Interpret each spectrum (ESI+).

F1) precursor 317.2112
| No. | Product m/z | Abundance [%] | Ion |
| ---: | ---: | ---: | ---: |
| 1 | 81.0702 | 8 | C6H9+ |
| 2 | 93.0700 | 5 | C7H9+ |
| 3 | 95.0493 | 4 | C6H7O+ |
| 4 | 95.0856 | 6 | C7H11+ |
| 5 | 105.0699 | 4 | C8H9+ |
| 6 | 107.0858 | 5 | C8H11+ |
| 7 | 109.1014 | 100 | C8H13+ |
| 8 | 119.0853 | 4 |  |
| 9 | 127.1120 | 15 | C8H15O+ |
| 10 | 133.1016 | 4 |  |
| 11 | 137.0962 | 11 | C9H13O+ |
| 12 | 145.1014 | 7 | C11H13+ |
| 13 | 147.1172 | 4 |  |
| 14 | 159.1171 | 4 |  |
| 15 | 161.0964 | 5 | C11H13O+ |
| 16 | 183.1174 | 4 | C14H15+ |
| 17 | 299.2013 | 5 | C20H27O2+ |
| 18 | 317.2112 | 12 | C20H29O3+ (precursor) |
Annotation?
Ion formula C20H29O3+; adduct and structure open. Confidence 1.00. Eluted at 275 s.

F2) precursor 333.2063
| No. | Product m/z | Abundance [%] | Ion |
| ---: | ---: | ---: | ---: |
| 1 | 93.0700 | 6 | C7H9+ |
| 2 | 107.0857 | 12 | C8H11+ |
| 3 | 109.0652 | 12 | C7H9O+ |
| 4 | 119.0861 | 9 | C9H11+ |
| 5 | 121.1012 | 12 | C9H13+ |
| 6 | 125.0960 | 6 | C8H13O+ |
| 7 | 135.0801 | 9 | C9H11O+ |
| 8 | 145.1014 | 7 | C11H13+ |
| 9 | 149.0596 | 7 | C9H9O2+ |
| 10 | 149.0963 | 100 | C10H13O+ |
| 11 | 157.1013 | 11 | C12H13+ |
| 12 | 171.1172 | 7 | C13H15+ |
| 13 | 189.1279 | 12 | C13H17O+ |
| 14 | 197.1326 | 13 | C15H17+ |
| 15 | 211.1481 | 7 | C16H19+ |
| 16 | 213.1638 | 7 | C16H21+ |
| 17 | 255.1745 | 20 | C18H23O+ |
| 18 | 333.2039 | 34 | C20H29O4+ (precursor) |
What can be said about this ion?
Ion formula C20H29O4+; adduct and structure open. Confidence 1.00. Eluted at 275 s.

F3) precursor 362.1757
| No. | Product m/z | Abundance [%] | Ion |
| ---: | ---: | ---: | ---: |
| 1 | 88.0759 | 7 | C4H10NO+ |
| 2 | 109.1014 | 9 | C8H13+ |
| 3 | 130.0653 | 44 | C9H8N+ |
| 4 | 133.0651 | 7 | C9H9O+ |
| 5 | 159.0807 | 14 | C11H11O+ |
| 6 | 161.0599 | 18 | C10H9O2+ |
| 7 | 172.1122 | 3 |  |
| 8 | 189.0548 | 100 | C11H9O3+ |
| 9 | 199.1116 | 6 | C14H15O+ |
| 10 | 203.0705 | 6 | C12H11O3+ |
| 11 | 204.1596 | 9 |  |
| 12 | 245.1168 | 5 | C15H17O3+ |
| 13 | 250.1232 | 4 |  |
| 14 | 260.1083 | 4 | C18H14NO+ |
| 15 | 288.2532 | 5 |  |
| 16 | 316.1702 | 4 | C22H22NO+ |
| 17 | 344.1645 | 7 | C23H22NO2+ |
| 18 | 362.1738 | 7 | C23H24NO3+ (precursor) |
What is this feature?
C23H24NO3+; most likely C23H23NO3 as [M+H]+. No structure assigned. Confidence 0.91. Eluted at 276 s.

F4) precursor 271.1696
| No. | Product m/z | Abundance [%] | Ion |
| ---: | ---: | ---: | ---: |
| 1 | 93.0700 | 31 | C7H9+ |
| 2 | 95.0856 | 21 | C7H11+ |
| 3 | 105.0700 | 40 | C8H9+ |
| 4 | 107.0857 | 21 | C8H11+ |
| 5 | 109.0649 | 100 | C7H9O+ |
| 6 | 119.0857 | 19 | C9H11+ |
| 7 | 131.0856 | 21 | C10H11+ |
| 8 | 135.0805 | 56 | C9H11O+ |
| 9 | 143.0857 | 26 | C11H11+ |
| 10 | 145.1013 | 32 | C11H13+ |
| 11 | 149.0960 | 17 | C10H13O+ |
| 12 | 157.1012 | 15 | C12H13+ |
| 13 | 159.1171 | 17 | C12H15+ |
| 14 | 169.1015 | 20 | C13H13+ |
| 15 | 171.1170 | 42 | C13H15+ |
| 16 | 195.1170 | 45 | C15H15+ |
| 17 | 211.1485 | 18 | C16H19+ |
| 18 | 213.1276 | 36 | C15H17O+ |
Identity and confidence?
Ion formula C18H23O2+; adduct and structure open. Confidence 0.99. Eluted at 277 s.

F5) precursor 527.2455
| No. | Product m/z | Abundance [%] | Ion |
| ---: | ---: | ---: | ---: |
| 1 | 209.0788 | 15 | C9H14NaO4+ |
| 2 | 220.7491 | 5 |  |
| 3 | 223.0940 | 17 | C10H16NaO4+ |
| 4 | 241.1050 | 12 | C10H18NaO5+ |
| 5 | 309.1306 | 34 | C14H22NaO6+ |
| 6 | 323.1468 | 22 | C15H24NaO6+ |
| 7 | 327.1418 | 19 | C14H24NaO7+ |
| 8 | 409.1847 | 23 | C19H30NaO8+ |
| 9 | 527.2457 | 100 | C24H40NaO11+ (precursor) |
Annotation?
C24H40NaO11+; most likely C24H40O11 as [M+Na]+. No structure assigned. Confidence 0.91. Eluted at 277 s.

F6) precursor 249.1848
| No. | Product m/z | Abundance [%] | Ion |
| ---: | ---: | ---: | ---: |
| 1 | 81.0701 | 17 | C6H9+ |
| 2 | 95.0856 | 6 | C7H11+ |
| 3 | 107.0856 | 5 | C8H11+ |
| 4 | 109.0649 | 8 | C7H9O+ |
| 5 | 111.0441 | 15 | C6H7O2+ |
| 6 | 121.1012 | 7 | C9H13+ |
| 7 | 125.0597 | 5 | C7H9O2+ |
| 8 | 133.1012 | 6 | C10H13+ |
| 9 | 137.0598 | 100 | C8H9O2+ |
| 10 | 147.1169 | 11 | C11H15+ |
| 11 | 161.0962 | 14 | C11H13O+ |
| 12 | 161.1325 | 5 | C12H17+ |
| 13 | 163.1120 | 5 | C11H15O+ |
| 14 | 175.1118 | 11 | C12H15O+ |
| 15 | 203.1796 | 15 | C15H23+ |
| 16 | 213.1640 | 6 | C16H21+ |
| 17 | 231.1746 | 16 | C16H23O+ |
| 18 | 249.1850 | 15 | C16H25O2+ (precursor) |
Annotation?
Ion formula C16H25O2+; adduct and structure open. Confidence 0.99. Eluted at 278 s.

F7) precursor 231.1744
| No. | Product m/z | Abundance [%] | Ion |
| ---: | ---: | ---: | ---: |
| 1 | 83.0495 | 5 | C5H7O+ |
| 2 | 107.0857 | 4 | C8H11+ |
| 3 | 119.0857 | 5 | C9H11+ |
| 4 | 121.1013 | 10 | C9H13+ |
| 5 | 123.0805 | 5 | C8H11O+ |
| 6 | 133.1013 | 6 | C10H13+ |
| 7 | 135.0804 | 6 | C9H11O+ |
| 8 | 143.0856 | 4 | C11H11+ |
| 9 | 147.1170 | 10 | C11H15+ |
| 10 | 157.1015 | 8 | C12H13+ |
| 11 | 161.0963 | 32 | C11H13O+ |
| 12 | 163.1119 | 7 | C11H15O+ |
| 13 | 171.1171 | 6 | C13H15+ |
| 14 | 175.1119 | 26 | C12H15O+ |
| 15 | 189.1277 | 9 | C13H17O+ |
| 16 | 203.1798 | 12 | C15H23+ |
| 17 | 213.1641 | 17 | C16H21+ |
| 18 | 231.1747 | 100 | C16H23O+ (precursor) |
Which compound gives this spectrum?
Ion formula C16H23O+; adduct and structure open. Confidence 1.00. Co-elutes with F6, which gives this ion as a fragment: possibly formed in the source. Eluted at 278 s.

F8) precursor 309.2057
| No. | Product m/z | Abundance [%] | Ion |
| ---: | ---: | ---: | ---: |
| 1 | 81.0701 | 8 | C6H9+ |
| 2 | 95.0856 | 4 | C7H11+ |
| 3 | 109.0649 | 4 | C7H9O+ |
| 4 | 111.0441 | 14 | C6H7O2+ |
| 5 | 125.0598 | 4 |  |
| 6 | 135.1168 | 5 | C10H15+ |
| 7 | 137.0598 | 100 | C8H9O2+ |
| 8 | 147.1169 | 5 | C11H15+ |
| 9 | 149.0963 | 4 | C10H13O+ |
| 10 | 161.0962 | 6 | C11H13O+ |
| 11 | 175.1119 | 6 | C12H15O+ |
| 12 | 203.1796 | 9 | C15H23+ |
| 13 | 213.1639 | 4 | C16H21+ |
| 14 | 231.1747 | 12 | C16H23O+ |
| 15 | 249.1851 | 11 | C16H25O2+ |
| 16 | 277.1801 | 38 | C17H25O3+ |
| 17 | 291.1958 | 9 | C18H27O3+ |
| 18 | 295.1906 | 13 | C17H27O4+ |
What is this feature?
Ion formula C18H29O4+; adduct and structure open. Confidence 0.98. Eluted at 278 s.

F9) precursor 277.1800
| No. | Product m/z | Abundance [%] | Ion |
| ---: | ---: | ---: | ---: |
| 1 | 81.0701 | 11 | C6H9+ |
| 2 | 95.0856 | 3 |  |
| 3 | 109.0649 | 5 | C7H9O+ |
| 4 | 111.0442 | 12 | C6H7O2+ |
| 5 | 121.1012 | 3 |  |
| 6 | 125.0599 | 3 |  |
| 7 | 133.1012 | 3 |  |
| 8 | 135.1169 | 4 |  |
| 9 | 137.0598 | 100 | C8H9O2+ |
| 10 | 147.1169 | 4 | C11H15+ |
| 11 | 149.0965 | 3 |  |
| 12 | 161.0963 | 6 | C11H13O+ |
| 13 | 163.1120 | 3 |  |
| 14 | 175.1119 | 4 | C12H15O+ |
| 15 | 203.1795 | 6 | C15H23+ |
| 16 | 231.1747 | 8 | C16H23O+ |
| 17 | 249.1854 | 5 | C16H25O2+ |
| 18 | 277.1802 | 9 | C17H25O3+ (precursor) |
Which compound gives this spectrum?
Ion formula C17H25O3+; adduct and structure open. Confidence 1.00. Eluted at 279 s.

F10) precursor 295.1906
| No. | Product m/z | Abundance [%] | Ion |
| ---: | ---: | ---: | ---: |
| 1 | 81.0701 | 7 | C6H9+ |
| 2 | 95.0855 | 3 |  |
| 3 | 109.0649 | 4 |  |
| 4 | 111.0441 | 13 | C6H7O2+ |
| 5 | 121.1012 | 3 |  |
| 6 | 125.0598 | 4 |  |
| 7 | 135.1168 | 5 | C10H15+ |
| 8 | 137.0598 | 100 | C8H9O2+ |
| 9 | 147.1169 | 6 | C11H15+ |
| 10 | 149.0962 | 4 |  |
| 11 | 161.0961 | 5 | C11H13O+ |
| 12 | 175.1118 | 5 | C12H15O+ |
| 13 | 203.1796 | 9 | C15H23+ |
| 14 | 213.1640 | 4 |  |
| 15 | 231.1746 | 13 | C16H23O+ |
| 16 | 249.1850 | 12 | C16H25O2+ |
| 17 | 277.1800 | 50 | C17H25O3+ |
| 18 | 295.1904 | 6 | C17H27O4+ (precursor) |
Annotation?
Ion formula C17H27O4+; adduct and structure open. Confidence 0.99. Eluted at 279 s.

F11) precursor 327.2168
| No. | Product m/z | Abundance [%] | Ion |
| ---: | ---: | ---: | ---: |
| 1 | 81.0701 | 6 | C6H9+ |
| 2 | 95.0856 | 3 |  |
| 3 | 111.0441 | 14 | C6H7O2+ |
| 4 | 121.1012 | 3 |  |
| 5 | 135.1168 | 5 | C10H15+ |
| 6 | 137.0598 | 96 | C8H9O2+ |
| 7 | 147.1169 | 5 | C11H15+ |
| 8 | 149.0963 | 4 | C10H13O+ |
| 9 | 161.0962 | 6 | C11H13O+ |
| 10 | 163.1119 | 3 |  |
| 11 | 175.1119 | 6 | C12H15O+ |
| 12 | 179.1068 | 3 |  |
| 13 | 203.1796 | 10 | C15H23+ |
| 14 | 213.1640 | 4 | C16H21+ |
| 15 | 231.1746 | 16 | C16H23O+ |
| 16 | 249.1851 | 16 | C16H25O2+ |
| 17 | 277.1800 | 100 | C17H25O3+ |
| 18 | 295.1906 | 13 | C17H27O4+ |
What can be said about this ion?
C18H31O5+; most likely C18H30O5 as [M+H]+. No structure assigned. Confidence 0.97. Eluted at 279 s.
Candidates for C18H30O5 [M+H]+, with the chance of each: 11-(2-methoxy-3,4-dimethyl-5-oxofuran-2-yl)undecanoic acid, COC1(CCCCCCCCCCC(=O)O)OC(=O)C(C)=C1C, p=41%; COC(=O)CCCCCCCCCCC1(O)OC(=O)C(C)=C1C, p=11%; something else, p=48%

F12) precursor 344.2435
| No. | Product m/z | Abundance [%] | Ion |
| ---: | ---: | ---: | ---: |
| 1 | 81.0701 | 3 |  |
| 2 | 111.0441 | 8 | C6H7O2+ |
| 3 | 135.1168 | 3 |  |
| 4 | 137.0598 | 49 | C8H9O2+ |
| 5 | 147.1169 | 3 |  |
| 6 | 149.0598 | 3 |  |
| 7 | 149.0961 | 2 |  |
| 8 | 161.0962 | 3 |  |
| 9 | 163.1120 | 2 |  |
| 10 | 175.1120 | 3 |  |
| 11 | 203.1796 | 7 | C15H23+ |
| 12 | 213.1638 | 3 |  |
| 13 | 221.1902 | 2 |  |
| 14 | 231.1746 | 11 | C16H23O+ |
| 15 | 241.1591 | 2 |  |
| 16 | 249.1852 | 12 | C16H25O2+ |
| 17 | 277.1801 | 100 | C17H25O3+ |
| 18 | 295.1906 | 37 | C17H27O4+ |
Identity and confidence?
Ion formula C18H34NO5+; adduct and structure open. Confidence 1.00. Eluted at 280 s.

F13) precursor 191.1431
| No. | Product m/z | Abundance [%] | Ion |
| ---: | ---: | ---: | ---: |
| 1 | 93.0700 | 9 | C7H9+ |
| 2 | 105.0700 | 9 | C8H9+ |
| 3 | 107.0857 | 22 | C8H11+ |
| 4 | 109.0650 | 34 | C7H9O+ |
| 5 | 109.1015 | 37 | C8H13+ |
| 6 | 119.0856 | 7 | C9H11+ |
| 7 | 121.1012 | 17 | C9H13+ |
| 8 | 123.0806 | 9 | C8H11O+ |
| 9 | 131.0856 | 49 | C10H11+ |
| 10 | 133.1014 | 14 | C10H13+ |
| 11 | 135.0803 | 41 | C9H11O+ |
| 12 | 145.1013 | 31 | C11H13+ |
| 13 | 147.1168 | 9 | C11H15+ |
| 14 | 149.0959 | 8 | C10H13O+ |
| 15 | 149.1327 | 11 | C11H17+ |
| 16 | 158.1093 | 10 |  |
| 17 | 173.1325 | 100 | C13H17+ |
| 18 | 191.1431 | 69 | C13H19O+ (precursor) |
Annotation?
Ion formula C13H19O+; adduct and structure open. Confidence 1.00. Eluted at 281 s.

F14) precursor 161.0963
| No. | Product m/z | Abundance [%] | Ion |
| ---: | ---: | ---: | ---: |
| 1 | 91.0541 | 2 | C7H7+ |
| 2 | 93.0696 | 2 | C7H9+ |
| 3 | 105.0700 | 22 | C8H9+ |
| 4 | 119.0860 | 3 | C9H11+ |
| 5 | 121.0650 | 6 | C8H9O+ |
| 6 | 128.0618 | 3 | C10H8+• |
| 7 | 133.0647 | 4 | C9H9O+ |
| 8 | 133.1012 | 20 | C10H13+ |
| 9 | 142.0572 | 2 |  |
| 10 | 143.0860 | 7 | C11H11+ |
| 11 | 146.0729 | 11 | C10H10O+• |
| 12 | 161.0963 | 100 | C11H13O+ (precursor) |
What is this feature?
Ion formula C11H13O+; adduct and structure open. Confidence 1.00. Eluted at 281 s.

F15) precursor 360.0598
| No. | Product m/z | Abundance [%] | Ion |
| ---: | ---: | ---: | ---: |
| 1 | 91.0543 | 6 | C7H7+ |
| 2 | 117.0699 | 6 | C9H9+ |
| 3 | 141.0698 | 4 |  |
| 4 | 159.0680 | 19 | C10H9NO+• |
| 5 | 168.9649 | 6 | C7H6Br+ |
| 6 | 178.0777 | 4 |  |
| 7 | 179.0856 | 9 | C14H11+ |
| 8 | 180.0934 | 7 |  |
| 9 | 206.0966 | 4 | C15H12N+ |
| 10 | 210.9628 | 9 |  |
| 11 | 220.1122 | 21 | C16H14N+ |
| 12 | 223.9707 | 17 | C9H7BrNO+ |
| 13 | 232.1119 | 9 | C17H14N+ |
| 14 | 234.0915 | 4 |  |
| 15 | 248.1071 | 48 | C17H14NO+ |
| 16 | 249.1150 | 100 | C17H15NO+• |
| 17 | 300.0374 | 12 |  |
| 18 | 328.0333 | 18 | C17H15BrNO+ |
Best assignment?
C18H19BrNO2+; most likely C18H18BrNO2 as [M+H]+. No structure assigned. Confidence 0.94. Eluted at 282 s.

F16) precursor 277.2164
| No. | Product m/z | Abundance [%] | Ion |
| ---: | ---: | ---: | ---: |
| 1 | 79.0544 | 60 | C6H7+ |
| 2 | 81.0701 | 38 | C6H9+ |
| 3 | 83.0857 | 9 | C6H11+ |
| 4 | 91.0542 | 15 | C7H7+ |
| 5 | 93.0699 | 100 | C7H9+ |
| 6 | 95.0855 | 30 | C7H11+ |
| 7 | 105.0699 | 13 | C8H9+ |
| 8 | 107.0856 | 62 | C8H11+ |
| 9 | 109.1012 | 18 | C8H13+ |
| 10 | 119.0855 | 15 | C9H11+ |
| 11 | 121.1012 | 79 | C9H13+ |
| 12 | 133.1012 | 22 | C10H13+ |
| 13 | 135.1168 | 84 | C10H15+ |
| 14 | 137.0597 | 59 | C8H9O2+ |
| 15 | 147.1168 | 15 | C11H15+ |
| 16 | 149.1326 | 35 | C11H17+ |
| 17 | 163.1482 | 8 | C12H19+ |
| 18 | 277.2162 | 79 | C18H29O2+ (precursor) |
Which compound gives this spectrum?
Ion formula C18H29O2+; adduct and structure open. Confidence 1.00. Eluted at 283 s.

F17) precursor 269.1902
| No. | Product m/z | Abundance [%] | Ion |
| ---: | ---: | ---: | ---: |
| 1 | 81.0699 | 12 | C6H9+ |
| 2 | 93.0701 | 11 | C7H9+ |
| 3 | 95.0856 | 32 | C7H11+ |
| 4 | 105.0700 | 16 | C8H9+ |
| 5 | 107.0857 | 14 | C8H11+ |
| 6 | 109.1012 | 11 | C8H13+ |
| 7 | 119.0856 | 24 | C9H11+ |
| 8 | 121.1013 | 15 | C9H13+ |
| 9 | 131.0854 | 15 | C10H11+ |
| 10 | 133.1014 | 21 | C10H13+ |
| 11 | 145.1013 | 23 | C11H13+ |
| 12 | 157.1013 | 16 | C12H13+ |
| 13 | 159.1172 | 16 | C12H15+ |
| 14 | 171.1170 | 25 | C13H15+ |
| 15 | 173.1324 | 25 | C13H17+ |
| 16 | 185.1326 | 27 | C14H17+ |
| 17 | 211.1474 | 11 |  |
| 18 | 269.1917 | 100 | C19H25O+ (precursor) |
Identity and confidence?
Ion formula C19H25O+; adduct and structure open. Confidence 1.00. Eluted at 285 s.

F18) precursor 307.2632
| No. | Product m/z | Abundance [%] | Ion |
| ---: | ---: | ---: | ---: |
| 1 | 81.0700 | 9 | C6H9+ |
| 2 | 83.0493 | 10 | C5H7O+ |
| 3 | 83.0857 | 8 | C6H11+ |
| 4 | 95.0857 | 13 | C7H11+ |
| 5 | 107.0856 | 13 | C8H11+ |
| 6 | 109.1013 | 15 | C8H13+ |
| 7 | 121.1012 | 9 | C9H13+ |
| 8 | 123.1169 | 8 | C9H15+ |
| 9 | 135.0807 | 12 | C9H11O+ |
| 10 | 137.0966 | 7 | C9H13O+ |
| 11 | 159.1172 | 6 | C12H15+ |
| 12 | 161.1331 | 8 | C12H17+ |
| 13 | 177.1277 | 7 | C12H17O+ |
| 14 | 191.1070 | 9 |  |
| 15 | 191.1801 | 8 | C14H23+ |
| 16 | 289.2182 | 8 |  |
| 17 | 289.2525 | 13 | C20H33O+ |
| 18 | 307.2636 | 100 | C20H35O2+ (precursor) |
What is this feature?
Ion formula C20H35O2+; adduct and structure open. Confidence 1.00. Eluted at 285 s.

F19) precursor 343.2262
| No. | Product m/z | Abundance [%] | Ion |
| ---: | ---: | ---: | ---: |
| 1 | 81.0701 | 39 | C6H9+ |
| 2 | 93.0700 | 50 | C7H9+ |
| 3 | 95.0493 | 47 | C6H7O+ |
| 4 | 95.0857 | 55 | C7H11+ |
| 5 | 105.0336 | 43 | C7H5O+ |
| 6 | 105.0698 | 33 | C8H9+ |
| 7 | 107.0858 | 53 | C8H11+ |
| 8 | 119.0856 | 36 | C9H11+ |
| 9 | 121.1014 | 32 | C9H13+ |
| 10 | 133.1010 | 28 | C10H13+ |
| 11 | 145.1014 | 90 | C11H13+ |
| 12 | 151.0760 | 35 | C9H11O2+ |
| 13 | 157.1012 | 29 | C12H13+ |
| 14 | 163.0755 | 51 | C10H11O2+ |
| 15 | 163.1120 | 69 | C11H15O+ |
| 16 | 221.1526 | 30 |  |
| 17 | 293.2113 | 26 | C18H29O3+ |
| 18 | 343.2238 | 100 | C20H32NaO3+ (precursor) |
Identity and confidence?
Formula C20H32O3 ([M+Na]+), rings plus double bonds: 5. No structure assigned. Eluted at 287 s.

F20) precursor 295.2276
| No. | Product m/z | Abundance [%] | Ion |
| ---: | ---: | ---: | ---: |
| 1 | 81.0702 | 18 | C6H9+ |
| 2 | 90.9767 | 37 |  |
| 3 | 93.0699 | 12 | C7H9+ |
| 4 | 95.0857 | 16 | C7H11+ |
| 5 | 107.0855 | 15 | C8H11+ |
| 6 | 109.1014 | 22 | C8H13+ |
| 7 | 113.0961 | 12 | C7H13O+ |
| 8 | 121.1014 | 14 | C9H13+ |
| 9 | 133.1012 | 14 | C10H13+ |
| 10 | 137.0598 | 35 | C8H9O2+ |
| 11 | 147.1171 | 11 | C11H15+ |
| 12 | 151.1120 | 12 | C10H15O+ |
| 13 | 158.9644 | 14 |  |
| 14 | 165.1279 | 21 | C11H17O+ |
| 15 | 249.2231 | 15 |  |
| 16 | 277.1823 | 11 |  |
| 17 | 277.2165 | 100 | C18H29O2+ |
| 18 | 295.2281 | 62 | C18H31O3+ (precursor) |
What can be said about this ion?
Ion formula C18H31O3+; adduct and structure open. Confidence 1.00. Eluted at 287 s.

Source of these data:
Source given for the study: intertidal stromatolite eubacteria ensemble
Mass spectrometer: Q Exactive
Study design: Stromatolite samples from an intertidal pool were profiled by LC-MS/MS for natural products. Four subsamples (flags) were extracted, and one bulk extract was separated into C18 flash chromatography fractions.
Preparation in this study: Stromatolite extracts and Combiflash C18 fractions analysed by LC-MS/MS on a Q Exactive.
Setting: intertidal pool
Study: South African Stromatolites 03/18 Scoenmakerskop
